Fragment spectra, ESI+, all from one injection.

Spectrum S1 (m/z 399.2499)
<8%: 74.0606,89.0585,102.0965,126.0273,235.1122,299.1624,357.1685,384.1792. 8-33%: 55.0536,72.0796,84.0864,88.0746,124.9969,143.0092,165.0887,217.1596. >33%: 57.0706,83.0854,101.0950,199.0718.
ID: Neutral formula C18H39O7P ([M+H]+); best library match Tri(butoxyethyl)phosphate, SMILES CCCCOCCOP(=O)(OCCOCCCC)OCCOCCCC. (Organic acids and derivatives > Organic phosphoric acids and derivatives). It comes off at 6.7 min.
Peak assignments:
- 55.0536 = C4H7+
- 57.0706 = C4H9+
- 83.0854 = C6H11+
- 101.0950 = C6H13O+
- 143.0092 = C2H8O5P+
- 199.0718 = C6H16O5P+
- 299.1624 = C12H28O6P+

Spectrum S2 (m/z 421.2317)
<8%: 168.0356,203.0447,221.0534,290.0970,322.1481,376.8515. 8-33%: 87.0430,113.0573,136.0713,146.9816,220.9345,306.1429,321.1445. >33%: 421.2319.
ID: Tri(butoxyethyl)phosphate, CCCCOCCOP(=O)(OCCOCCCC)OCCOCCCC or a close isomer (C18H39O7P, [M+Na]+). Likely class: Organic phosphoric acids and derivatives. It comes off at 6.7 min.
Peak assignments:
- 87.0430 = C4H7O2+
- 113.0573 = C4H10NaO2+
- 146.9816 = C2H5NaO4P+
- 203.0447 = C6H13NaO4P+
- 221.0534 = C6H15NaO5P+
- 321.1445 = C12H27NaO6P+
- 421.2319 = precursor
Candidates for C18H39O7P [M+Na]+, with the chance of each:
- Tri(butoxyethyl)phosphate, CCCCOCCOP(=O)(OCCOCCCC)OCCOCCCC 51%
- other 49%

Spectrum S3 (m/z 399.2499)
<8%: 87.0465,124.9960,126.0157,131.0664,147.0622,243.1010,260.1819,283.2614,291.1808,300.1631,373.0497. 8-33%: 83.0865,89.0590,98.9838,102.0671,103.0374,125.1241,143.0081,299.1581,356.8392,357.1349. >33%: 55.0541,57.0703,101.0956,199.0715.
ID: Best structure, with high confidence: Tri(butoxyethyl)phosphate, CCCCOCCOP(=O)(OCCOCCCC)OCCOCCCC (C18H39O7P, [M+H]+). Likely class: Organic phosphoric acids and derivatives. It comes off at 6.7 min.
Peak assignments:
- 55.0541 = C4H7+
- 57.0703 = C4H9+
- 89.0590 = C4H9O2+
- 98.9838 = H4O4P+
- 101.0956 = C6H13O+
- 199.0715 = C6H16O5P+
Candidates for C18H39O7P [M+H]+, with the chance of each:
- Tri(butoxyethyl)phosphate, CCCCOCCOP(=O)(OCCOCCCC)OCCOCCCC 93%
- other 7%

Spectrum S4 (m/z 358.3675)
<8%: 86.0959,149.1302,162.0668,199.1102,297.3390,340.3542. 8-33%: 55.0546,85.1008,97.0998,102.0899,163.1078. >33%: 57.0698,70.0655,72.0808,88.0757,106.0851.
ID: The ion is C22H48NO2+. It comes off at 6.8 min.
Peak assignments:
- 55.0546 = C4H7+
- 57.0698 = C4H9+
- 85.1008 = C6H13+

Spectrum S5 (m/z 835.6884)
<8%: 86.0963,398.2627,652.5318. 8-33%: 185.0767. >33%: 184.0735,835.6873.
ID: The ion is C46H96N2O8P+. Likely class: Glycerophospholipids. It comes off at 7.0 min.
Peak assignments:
- 184.0735 = C5H15NO4P+
- 835.6873 = precursor

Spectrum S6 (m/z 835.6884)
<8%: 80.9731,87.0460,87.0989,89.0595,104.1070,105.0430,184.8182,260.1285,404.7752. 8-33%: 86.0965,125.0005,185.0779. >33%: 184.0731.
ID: The ion is C46H96N2O8P+. Likely class: Glycerophospholipids. It comes off at 7.1 min.
Peak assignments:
- 86.0965 = C5H12N+
- 125.0005 = C2H6O4P+
- 184.0731 = C5H15NO4P+
- 260.1285 = C15H18NO3+

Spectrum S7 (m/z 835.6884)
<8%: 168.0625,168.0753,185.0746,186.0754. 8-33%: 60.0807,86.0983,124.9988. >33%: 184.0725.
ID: The ion is C46H96N2O8P+. Likely class: Glycerophospholipids. It comes off at 7.1 min.
Peak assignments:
- 60.0807 = C3H10N+
- 184.0725 = C5H15NO4P+

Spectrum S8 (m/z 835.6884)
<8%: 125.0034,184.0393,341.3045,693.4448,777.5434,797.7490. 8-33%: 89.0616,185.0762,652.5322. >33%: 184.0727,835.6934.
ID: The ion is C46H96N2O8P+. Likely class: Glycerophospholipids. It comes off at 7.1 min.
Peak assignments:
- 184.0393 = C11H6NO2+
- 184.0727 = C5H15NO4P+
- 341.3045 = C21H41O3+
- 835.6934 = precursor

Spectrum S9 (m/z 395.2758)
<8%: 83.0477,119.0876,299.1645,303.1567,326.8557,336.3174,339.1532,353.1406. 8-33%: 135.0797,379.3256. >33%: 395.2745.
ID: Not annotated. It comes off at 7.2 min.

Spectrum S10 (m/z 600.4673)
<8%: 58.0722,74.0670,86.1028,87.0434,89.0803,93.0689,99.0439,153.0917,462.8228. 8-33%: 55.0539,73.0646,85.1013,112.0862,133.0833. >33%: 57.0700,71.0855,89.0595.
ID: [M+NH4]+ of C30H62O10. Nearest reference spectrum Polidocanol, CCCCCCCCCCCCOCCOCCOCCOCCOCCOCCOCCOCCOCCO; the fit is partial, so an isomer is as likely. Chain isomers are possible. Belongs to Organic oxygen compounds > Organooxygen compounds. It comes off at 7.4 min.
Peak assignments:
- 55.0539 = C4H7+
- 57.0700 = C4H9+
- 71.0855 = C5H11+
- 73.0646 = C4H9O+
- 85.1013 = C6H13+
- 87.0434 = C4H7O2+
- 89.0595 = C4H9O2+

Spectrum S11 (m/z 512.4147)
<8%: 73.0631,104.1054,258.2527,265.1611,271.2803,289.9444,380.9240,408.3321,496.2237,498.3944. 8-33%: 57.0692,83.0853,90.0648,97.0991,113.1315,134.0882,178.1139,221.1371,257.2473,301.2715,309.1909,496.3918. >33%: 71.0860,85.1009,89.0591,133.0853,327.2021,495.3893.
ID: The ion is C26H58NO8+. Likely class: Organooxygen compounds. It comes off at 7.5 min.
Peak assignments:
- 57.0692 = C4H9+
- 71.0860 = C5H11+
- 83.0853 = C6H11+
- 85.1009 = C6H13+
- 89.0591 = C4H9O2+
- 113.1315 = C8H17+
- 133.0853 = C6H13O3+
- 221.1371 = C10H21O5+
- 257.2473 = C16H33O2+
- 327.2021 = C14H31O8+
- 408.3321 = C21H46NO6+
- 495.3893 = C26H55O8+ loss of NH3

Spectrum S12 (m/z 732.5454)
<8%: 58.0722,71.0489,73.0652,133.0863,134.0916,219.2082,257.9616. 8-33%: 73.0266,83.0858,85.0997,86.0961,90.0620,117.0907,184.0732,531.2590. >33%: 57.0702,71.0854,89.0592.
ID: The ion is C36H78NO13+. Likely class: Organooxygen compounds. It comes off at 7.5 min.
Peak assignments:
- 57.0702 = C4H9+
- 71.0489 = C4H7O+
- 71.0854 = C5H11+
- 73.0652 = C4H9O+
- 83.0858 = C6H11+
- 89.0592 = C4H9O2+
- 117.0907 = C6H13O2+
- 133.0863 = C6H13O3+
- 184.0732 = C9H12O4+•

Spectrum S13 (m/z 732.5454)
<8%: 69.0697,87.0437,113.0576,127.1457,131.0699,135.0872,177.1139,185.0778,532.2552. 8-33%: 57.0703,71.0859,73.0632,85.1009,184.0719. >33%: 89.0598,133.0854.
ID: Likely formula C36H74O13 ([M+NH4]+, ion C36H78NO13+). Likely class: Organooxygen compounds. It comes off at 7.5 min.
Peak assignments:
- 57.0703 = C4H9+
- 69.0697 = C5H9+
- 71.0859 = C5H11+
- 85.1009 = C6H13+
- 87.0437 = C4H7O2+
- 89.0598 = C4H9O2+
- 131.0699 = C6H11O3+
- 133.0854 = C6H13O3+
- 184.0719 = C9H12O4+•
Candidates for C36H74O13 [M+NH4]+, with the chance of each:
- CCCCCCCCCCCCOCCOCCOCCOCCOCCOCCOCCOCCOCCOCCOCCOCCO 46%
- other 54%

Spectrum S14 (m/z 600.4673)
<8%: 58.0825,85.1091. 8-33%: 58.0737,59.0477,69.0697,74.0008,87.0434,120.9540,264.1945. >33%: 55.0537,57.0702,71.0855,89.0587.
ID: [M+NH4]+ of C30H62O10. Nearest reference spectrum Polidocanol, CCCCCCCCCCCCOCCOCCOCCOCCOCCOCCOCCOCCOCCO; the fit is partial, so an isomer is as likely. Branching and double-bond position are not determined by this spectrum. Class: Organic oxygen compounds / Organooxygen compounds. It comes off at 7.5 min.
Peak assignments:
- 55.0537 = C4H7+
- 57.0702 = C4H9+
- 69.0697 = C5H9+
- 71.0855 = C5H11+
- 87.0434 = C4H7O2+
- 89.0587 = C4H9O2+

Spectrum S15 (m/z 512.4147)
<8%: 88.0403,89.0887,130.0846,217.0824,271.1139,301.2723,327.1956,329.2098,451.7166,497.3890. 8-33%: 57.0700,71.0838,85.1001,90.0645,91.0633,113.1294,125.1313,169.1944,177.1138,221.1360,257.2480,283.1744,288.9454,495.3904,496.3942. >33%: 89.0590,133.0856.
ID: The ion is C26H58NO8+. Likely class: Organooxygen compounds. It comes off at 7.5 min.
Peak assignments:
- 57.0700 = C4H9+
- 85.1001 = C6H13+
- 89.0590 = C4H9O2+
- 125.1313 = C9H17+
- 133.0856 = C6H13O3+
- 169.1944 = C12H25+
- 177.1138 = C11H15NO+•
- 257.2480 = C16H33O2+
- 283.1744 = C12H27O7+
- 495.3904 = C26H55O8+ loss of NH3

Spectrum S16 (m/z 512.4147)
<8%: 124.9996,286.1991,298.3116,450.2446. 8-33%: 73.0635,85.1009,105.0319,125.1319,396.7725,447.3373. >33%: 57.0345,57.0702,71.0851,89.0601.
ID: Likely formula C26H54O8 ([M+NH4]+, ion C26H58NO8+). Likely class: Organooxygen compounds. It comes off at 7.6 min.
Peak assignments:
- 57.0702 = C4H9+
- 71.0851 = C5H11+
- 85.1009 = C6H13+
- 89.0601 = C4H9O2+
- 125.1319 = C9H17+
Candidates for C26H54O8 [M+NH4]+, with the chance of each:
- Dodecylheptaglycol, CCCCCCCCCCCCOCCOCCOCCOCCOCCOCCOCCO 53%
- other 47%

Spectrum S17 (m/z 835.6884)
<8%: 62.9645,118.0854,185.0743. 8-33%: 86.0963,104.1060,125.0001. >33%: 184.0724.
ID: The ion is C46H96N2O8P+. Likely class: Glycerophospholipids. It comes off at 7.6 min.
Peak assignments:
- 86.0963 = C5H12N+
- 104.1060 = C5H14NO+
- 125.0001 = C2H6O4P+
- 184.0724 = C5H15NO4P+

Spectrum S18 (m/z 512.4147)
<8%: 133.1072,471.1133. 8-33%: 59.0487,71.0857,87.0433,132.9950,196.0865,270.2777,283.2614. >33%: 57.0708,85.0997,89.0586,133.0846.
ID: Likely formula C26H54O8 ([M+NH4]+, ion C26H58NO8+). Likely class: Organooxygen compounds. It comes off at 7.6 min.
Peak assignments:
- 57.0708 = C4H9+
- 59.0487 = C3H7O+
- 71.0857 = C5H11+
- 87.0433 = C4H7O2+
- 89.0586 = C4H9O2+
- 270.2777 = C17H36NO+
Candidates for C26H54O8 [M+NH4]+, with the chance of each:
- Dodecylheptaglycol, CCCCCCCCCCCCOCCOCCOCCOCCOCCOCCOCCO 53%
- other 47%

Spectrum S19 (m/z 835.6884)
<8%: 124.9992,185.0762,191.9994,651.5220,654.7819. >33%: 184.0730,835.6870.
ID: The ion is C46H96N2O8P+. Likely class: Glycerophospholipids. It comes off at 7.7 min.
Peak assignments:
- 184.0730 = C5H15NO4P+
- 835.6870 = precursor

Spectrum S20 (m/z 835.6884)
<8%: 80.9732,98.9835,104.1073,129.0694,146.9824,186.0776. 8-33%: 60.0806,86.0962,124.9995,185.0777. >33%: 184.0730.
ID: The ion is C46H96N2O8P+. Likely class: Glycerophospholipids. It comes off at 7.7 min.
Peak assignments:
- 60.0806 = C3H10N+
- 86.0962 = C5H12N+
- 104.1073 = C5H14NO+
- 124.9995 = C2H6O4P+
- 184.0730 = C5H15NO4P+

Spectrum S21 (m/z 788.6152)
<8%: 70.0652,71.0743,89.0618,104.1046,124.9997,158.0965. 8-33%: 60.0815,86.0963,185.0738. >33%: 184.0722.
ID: [M+H]+ of PC 36:1, C44H86NO8P (rule-based lipid annotation). It comes off at 7.7 min.
Peak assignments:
- 60.0815 = C3H10N+
- 70.0652 = C4H8N+
- 86.0963 = C5H12N+
- 158.0965 = C11H12N+
- 184.0722 = C5H15NO4P+

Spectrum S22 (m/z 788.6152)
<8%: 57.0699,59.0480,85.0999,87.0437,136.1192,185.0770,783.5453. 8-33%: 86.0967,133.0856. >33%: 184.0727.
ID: Level 3: PC 36:1 | C44H86NO8P | [M+H]+. It comes off at 7.8 min.
Peak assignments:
- 57.0699 = C4H9+
- 86.0967 = C5H12N+
- 87.0437 = C4H7O2+
- 184.0727 = C5H15NO4P+

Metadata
Acquired on: 6545 Q-TOF LC/MS
Run type: blank
Method: methanol blank
Title: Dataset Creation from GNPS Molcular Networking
